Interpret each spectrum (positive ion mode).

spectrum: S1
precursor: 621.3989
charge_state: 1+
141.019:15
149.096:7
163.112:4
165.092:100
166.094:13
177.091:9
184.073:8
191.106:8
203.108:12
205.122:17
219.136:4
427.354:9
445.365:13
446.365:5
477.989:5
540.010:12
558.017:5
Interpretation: Ion formula C35H57O9+; adduct and structure open. Class: Prenol lipids. Retention 390 s.
Peak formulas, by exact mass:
141.019 C6H5O4+
149.096 C10H13O+
163.112 C11H15O+
165.092 C10H13O2+
177.091 C11H13O2+
191.106 C12H15O2+
203.108 C13H15O2+
205.122 C13H17O2+
427.354 C29H47O2+
445.365 C29H49O3+

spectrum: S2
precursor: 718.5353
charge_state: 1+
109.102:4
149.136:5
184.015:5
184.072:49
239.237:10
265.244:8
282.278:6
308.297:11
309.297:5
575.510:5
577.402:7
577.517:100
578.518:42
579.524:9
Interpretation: Ion formula C39H77NO8P+; adduct and structure open. Class: Glycerophospholipids. Retention 487 s.
Peak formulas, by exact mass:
109.102 C8H13+
184.015 C7H7NO3P+
184.072 C5H15NO4P+
239.237 C16H31O+
282.278 C18H36NO+
308.297 C20H38NO+
577.517 C37H69O4+

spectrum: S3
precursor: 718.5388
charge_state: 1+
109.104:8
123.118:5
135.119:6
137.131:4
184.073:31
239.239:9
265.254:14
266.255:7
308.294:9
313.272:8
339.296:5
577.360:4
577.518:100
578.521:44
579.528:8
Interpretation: Ion formula C39H77NO8P+; adduct and structure open. Class: Glycerophospholipids. Retention 489 s.
Peak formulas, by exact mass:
123.118 C9H15+
137.131 C10H17+
184.073 C5H15NO4P+
239.239 C16H31O+
265.254 C18H33O+
308.294 C20H38NO+
313.272 C19H37O3+
577.518 C37H69O4+

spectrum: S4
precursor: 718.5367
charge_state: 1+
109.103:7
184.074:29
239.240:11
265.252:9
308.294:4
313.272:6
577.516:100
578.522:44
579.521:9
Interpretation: Ion formula C39H77NO8P+; adduct and structure open. Class: Glycerophospholipids. Retention 497 s.
Peak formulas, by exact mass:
184.074 C5H15NO4P+
265.252 C18H33O+
308.294 C20H38NO+
313.272 C19H37O3+

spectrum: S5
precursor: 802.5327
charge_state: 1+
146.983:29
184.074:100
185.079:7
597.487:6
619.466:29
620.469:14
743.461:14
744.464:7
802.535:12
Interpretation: Ion formula C44H78NNaO8P+; adduct and structure open. Class: Glycerophospholipids. Retention 534 s.
Peak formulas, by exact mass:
146.983 C2H5NaO4P+
743.461 C41H69NaO8P+ (C3H9N lost)
802.535 C44H78NNaO8P+ precursor

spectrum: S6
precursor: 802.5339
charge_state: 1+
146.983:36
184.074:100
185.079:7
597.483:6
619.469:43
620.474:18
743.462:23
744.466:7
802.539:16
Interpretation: Ion formula C44H78NNaO8P+; adduct and structure open. Class: Glycerophospholipids. Retention 536 s.
Peak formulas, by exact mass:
146.983 C2H5NaO4P+
743.462 C41H69NaO8P+ (C3H9N lost)
802.539 C44H78NNaO8P+ precursor

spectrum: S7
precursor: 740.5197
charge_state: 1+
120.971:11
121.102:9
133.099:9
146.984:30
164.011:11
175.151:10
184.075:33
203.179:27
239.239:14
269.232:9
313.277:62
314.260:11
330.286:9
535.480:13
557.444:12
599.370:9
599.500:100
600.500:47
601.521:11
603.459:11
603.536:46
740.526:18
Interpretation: Ion formula C41H75NO8P+; adduct and structure open. Class: Glycerophospholipids. Retention 556 s.
Peak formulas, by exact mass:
121.102 C9H13+
146.984 C4H4O4P+
164.011 C4H7NO4P+
203.179 C15H23+
239.239 C16H31O+
599.370 C32H56O8P+
599.500 C39H67O4+
600.500 C38H66NO4+
601.521 C39H69O4+
603.536 C39H71O4+
740.526 C41H75NO8P+ precursor

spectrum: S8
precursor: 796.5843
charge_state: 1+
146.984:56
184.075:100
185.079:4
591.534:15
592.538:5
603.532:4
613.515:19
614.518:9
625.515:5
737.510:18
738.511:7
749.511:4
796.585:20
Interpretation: Tentative composition C45H83NO8P+. Retention 561 s.
Peak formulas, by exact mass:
146.984 C4H4O4P+
591.534 C38H71O4+
737.510 C42H74O8P+ (C3H9N lost)
796.585 C45H83NO8P+ precursor

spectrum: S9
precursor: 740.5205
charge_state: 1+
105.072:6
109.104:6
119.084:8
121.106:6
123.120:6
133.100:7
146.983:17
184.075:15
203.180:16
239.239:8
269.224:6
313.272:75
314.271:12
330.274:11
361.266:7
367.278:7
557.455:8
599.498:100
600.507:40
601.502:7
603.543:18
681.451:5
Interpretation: Ion formula C41H75NO8P+; adduct and structure open. Class: Glycerophospholipids. Retention 562 s.
Peak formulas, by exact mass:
133.100 C10H13+
146.983 C4H4O4P+
203.180 C15H23+
239.239 C16H31O+
313.272 C19H37O3+
314.271 C18H36NO3+
557.455 C36H61O4+
600.507 C35H71NO4P+
681.451 C38H66O8P+ (C3H9N lost)

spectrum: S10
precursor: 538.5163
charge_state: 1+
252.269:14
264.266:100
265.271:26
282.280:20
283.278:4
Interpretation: Cer 18:1;O2/16:0, C34H67NO3, [M+H]+; ceramide by its class-specific fragments. Retention 565 s.
Peak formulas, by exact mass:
252.269 C17H34N+
282.280 C18H36NO+

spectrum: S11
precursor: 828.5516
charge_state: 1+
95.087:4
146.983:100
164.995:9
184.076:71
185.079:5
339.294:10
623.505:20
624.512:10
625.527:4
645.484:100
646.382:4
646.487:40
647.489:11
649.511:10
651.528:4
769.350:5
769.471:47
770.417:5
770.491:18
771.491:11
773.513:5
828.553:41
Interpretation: Ion formula C46H80NNaO8P+; adduct and structure open. Class: Glycerophospholipids. Retention 575 s.
Peak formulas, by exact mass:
184.076 C12H10NO+
771.491 C43H73NaO8P+ (C3H7N lost)
828.553 C46H80NNaO8P+ precursor

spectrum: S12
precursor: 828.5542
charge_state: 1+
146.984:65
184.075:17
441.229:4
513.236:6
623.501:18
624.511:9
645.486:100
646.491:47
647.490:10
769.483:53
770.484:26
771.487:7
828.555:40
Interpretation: Ion formula C46H80NNaO8P+; adduct and structure open. Class: Glycerophospholipids. Retention 585 s.
Peak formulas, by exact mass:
146.984 C4H4O4P+
513.236 C27H39NaO6P+
769.483 C43H71NaO8P+ (C3H9N lost)
828.555 C46H80NNaO8P+ precursor

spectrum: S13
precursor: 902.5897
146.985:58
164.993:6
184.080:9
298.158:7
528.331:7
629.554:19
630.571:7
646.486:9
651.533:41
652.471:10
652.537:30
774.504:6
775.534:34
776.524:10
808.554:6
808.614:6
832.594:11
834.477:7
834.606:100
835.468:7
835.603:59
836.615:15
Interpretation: Unassigned. Retention 603 s.

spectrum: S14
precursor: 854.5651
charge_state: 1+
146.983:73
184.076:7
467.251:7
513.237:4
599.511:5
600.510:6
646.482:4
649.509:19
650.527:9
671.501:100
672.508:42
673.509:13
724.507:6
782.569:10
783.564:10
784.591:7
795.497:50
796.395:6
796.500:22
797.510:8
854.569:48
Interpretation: C48H82NNaO8P+; most likely C48H82NO8P as [M+Na]+. No structure assigned. Class: Glycerophospholipids. Retention 609 s.
Peak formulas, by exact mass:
146.983 C2H5NaO4P+
184.076 C12H10NO+
513.237 C27H39NaO6P+
599.511 C34H73NaO4P+
795.497 C45H73NaO8P+ (C3H9N lost)
797.510 C45H75NaO8P+ (C3H7N lost)
854.569 C48H82NNaO8P+ precursor

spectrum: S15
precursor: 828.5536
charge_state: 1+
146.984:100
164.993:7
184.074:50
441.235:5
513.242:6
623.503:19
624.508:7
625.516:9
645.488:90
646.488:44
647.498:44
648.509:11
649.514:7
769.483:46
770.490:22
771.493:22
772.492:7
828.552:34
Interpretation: Ion formula C46H80NNaO8P+; adduct and structure open. Class: Glycerophospholipids. Retention 643 s.
Peak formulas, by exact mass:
146.984 C4H4O4P+
164.993 C2H7NaO5P+
513.242 C27H39NaO6P+
769.483 C43H71NaO8P+ (C3H9N lost)
771.493 C43H73NaO8P+ (C3H7N lost)
828.552 C46H80NNaO8P+ precursor

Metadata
Source given for the study: animalia
Mass spectrometer: maXis
Preparation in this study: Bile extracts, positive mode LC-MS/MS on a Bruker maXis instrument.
Material: bile
Method: positive mode LC-MS/MS, maXis
Data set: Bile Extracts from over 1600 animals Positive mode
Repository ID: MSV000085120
